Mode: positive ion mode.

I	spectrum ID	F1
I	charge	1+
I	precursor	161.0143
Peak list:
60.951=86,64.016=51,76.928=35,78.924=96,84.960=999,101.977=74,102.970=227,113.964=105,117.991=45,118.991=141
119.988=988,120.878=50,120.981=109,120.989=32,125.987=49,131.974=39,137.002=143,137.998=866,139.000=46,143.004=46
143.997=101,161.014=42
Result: Unknown. RT 38 s.

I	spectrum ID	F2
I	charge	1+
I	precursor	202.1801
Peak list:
62.060=166 "C2H8NO+ (loss of C9H16O)",80.948=62,82.945=63,85.065=28 "C5H9O+ (loss of C6H15NO)",102.091=470 "C5H12NO+ (loss of C6H12O)",123.117=27 "C9H15+ (loss of C2H9NO2)",146.118=17 "C7H16NO2+ (loss of C4H8)",202.180=999 "C11H24NO2+ (precursor)"
Result: C11H23NO2, seen as [M+H]+. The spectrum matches 4-Hydroxy-1-(2-hydroxyethyl)-2,2,6,6-tetramethylpiperidine, CC1(C)CC(O)CC(C)(C)N1CCO (MSI level 2). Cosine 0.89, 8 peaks. RT 22 s.

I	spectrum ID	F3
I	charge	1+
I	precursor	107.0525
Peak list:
61.011=999 "C2H5S+ (loss of C2H6O)",65.006=242 "CH5OS+ (loss of C3H6)",79.021=259 "C2H7OS+ (loss of C2H4)",107.053=464 "C4H11OS+ (precursor)"
Result: Likely formula C4H10OS ([M+H]+, ion C4H11OS+). Confidence 0.97. RT 29 s.
Ranked candidates for C4H10OS [M+H]+: Diethyl sulfoxide, CCS(=O)CC, p=0.31; C=[SH](=O)CCC, p=0.04; not listed, p=0.65

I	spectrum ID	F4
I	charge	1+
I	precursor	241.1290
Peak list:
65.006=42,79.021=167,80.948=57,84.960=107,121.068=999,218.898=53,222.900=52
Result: Unassigned. RT 57 s.

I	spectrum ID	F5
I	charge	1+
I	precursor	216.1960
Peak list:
76.076=264 "C3H10NO+ (loss of C9H16O)",80.948=29,84.081=17,84.960=27,85.065=28 "C5H9O+ (loss of C7H17NO)",116.107=520 "C6H14NO+ (loss of C6H12O)",117.110=16,123.117=23 "C9H15+ (loss of C3H11NO2)",134.887=30,152.897=26
160.133=20,216.196=999 "C12H26NO2+ (precursor)"
Result: Likely formula C12H25NO2 ([M+H]+, ion C12H26NO2+). Confidence 0.98. RT 31 s.
Ranked candidates for C12H25NO2 [M+H]+: 1-(2-hydroxypropyl)-2,2,6,6-tetramethylpiperidin-4-ol, CC(O)CN1C(C)(C)CC(O)CC1(C)C, p=0.30; 1-(3-hydroxypropyl)-2,2,6,6-tetramethylpiperidin-4-ol, CC1(C)CC(O)CC(C)(C)N1CCCO (in silico), p=0.08; 1-(2-methoxyethyl)-2,2,6,6-tetramethylpiperidin-4-ol, COCCN1C(C)(C)CC(O)CC1(C)C, p=0.04; not listed, p=0.58

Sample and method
Source given for the study: environmental samples
Instrument: Q Exactive
Preparation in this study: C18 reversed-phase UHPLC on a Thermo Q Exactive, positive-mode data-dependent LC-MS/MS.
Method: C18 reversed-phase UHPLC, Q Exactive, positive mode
Dataset: EMP 500 Metabolomics
